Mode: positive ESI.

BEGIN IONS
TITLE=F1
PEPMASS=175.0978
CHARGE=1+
83.0605 115 C4H7N2+ loss of C5H4N2
93.0450 178 C5H5N2+ loss of C4H6N2
95.0605 31 C5H7N2+ loss of C4H4N2
107.0605 137 C6H7N2+ loss of C3H4N2
111.0554 43
122.0714 50 C6H8N3+ loss of C3H3N
134.0715 545 C7H8N3+ loss of C2H3N
135.0792 395 C7H9N3+•
148.0870 171 C8H10N3+ loss of HCN
175.0980 999 C9H11N4+ precursor
END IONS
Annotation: The ion is C9H11N4+. Observed at 13.0 min.

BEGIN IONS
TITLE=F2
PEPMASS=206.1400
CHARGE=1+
83.0606 314 C4H7N2+
107.0604 307 C6H7N2+ loss of C4H9N3
124.0870 920 C6H10N3+ loss of C4H6N2
125.0826 46 C5H9N4+ loss of C5H7N
148.0870 981 C8H10N3+ loss of C2H6N2
149.0826 28
165.1136 999 C8H13N4+ loss of C2H3N
189.1134 84 C10H13N4+ loss of NH3
206.1409 154 C10H16N5+ precursor
END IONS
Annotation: The ion is C10H16N5+. Observed at 13.1 min.

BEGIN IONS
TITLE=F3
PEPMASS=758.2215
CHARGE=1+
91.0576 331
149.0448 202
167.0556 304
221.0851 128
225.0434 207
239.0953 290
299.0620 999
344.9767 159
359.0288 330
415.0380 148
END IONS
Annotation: No confident match or formula. Observed at 13.0 min.

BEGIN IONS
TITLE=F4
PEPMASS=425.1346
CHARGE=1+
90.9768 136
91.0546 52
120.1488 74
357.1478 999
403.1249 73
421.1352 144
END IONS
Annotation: Unassigned. Observed at 13.1 min.

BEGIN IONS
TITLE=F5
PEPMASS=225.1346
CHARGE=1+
84.0445 77 C4H6NO+
124.0870 692 C6H10N3+
125.0710 999 C6H9N2O+
166.0977 26
167.0816 109 C8H11N2O2+ loss of C2H6N2
225.1349 92 C10H17N4O2+ precursor
END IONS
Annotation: The ion is C10H17N4O2+. Another ion of the same compound would help confirm this. Observed at 13.1 min.

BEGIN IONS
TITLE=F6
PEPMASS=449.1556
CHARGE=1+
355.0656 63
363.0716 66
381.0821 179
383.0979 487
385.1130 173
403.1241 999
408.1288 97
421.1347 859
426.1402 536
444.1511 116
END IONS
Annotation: No confident match or formula. Observed at 13.1 min.

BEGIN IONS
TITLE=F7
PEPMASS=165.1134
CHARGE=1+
83.0606 874 C4H7N2+ loss of C4H6N2
100.0243 41
101.0254 63
107.0605 261 C6H7N2+ loss of C2H6N2
119.0858 33
123.0555 43
124.0870 641 C6H10N3+ loss of C2H3N
142.0349 45
148.0871 402 C8H10N3+ loss of NH3
165.1138 999 C8H13N4+ precursor
END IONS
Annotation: The ion is C8H13N4+. Observed at 13.1 min.

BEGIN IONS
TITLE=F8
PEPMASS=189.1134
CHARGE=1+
107.0605 802 C6H7N2+ loss of C4H6N2
108.0684 42
118.9494 26
120.9650 40
121.0759 31
121.9728 81
148.0870 999 C8H10N3+ loss of C2H3N
149.0949 58
162.1029 28
189.1137 537 C10H13N4+ precursor
END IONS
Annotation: The ion is C10H13N4+. Observed at 13.0 min.

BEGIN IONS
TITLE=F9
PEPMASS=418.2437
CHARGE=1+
101.0597 225 C5H9O2+
111.0441 387 C6H7O2+
129.0547 587 C6H9O3+
147.0653 430 C6H11O4+
183.1018 266 C10H15O3+
201.1122 999 C10H17O4+
255.1599 62 C14H23O4+
329.1584 151
347.1717 37
401.2170 324 C20H33O8+ loss of NH3
END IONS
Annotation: C20H32O8, [M+NH4]+: (AA-BD)2 cylic or an isomer (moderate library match). C1(=O)CCCCC(=O)OCCCCOC(=O)CCCCC(=O)OCCCCO1. Observed at 13.5 min.

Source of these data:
Source given for the study: environmental samples
MS platform: Q Exactive
Study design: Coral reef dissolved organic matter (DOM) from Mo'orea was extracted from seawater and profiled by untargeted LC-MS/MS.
Method: Q Exactive LC-MS/MS, PPL extract
Material: seawater DOM (PPL extract)
Setting: coral reef, Mo'orea
Title: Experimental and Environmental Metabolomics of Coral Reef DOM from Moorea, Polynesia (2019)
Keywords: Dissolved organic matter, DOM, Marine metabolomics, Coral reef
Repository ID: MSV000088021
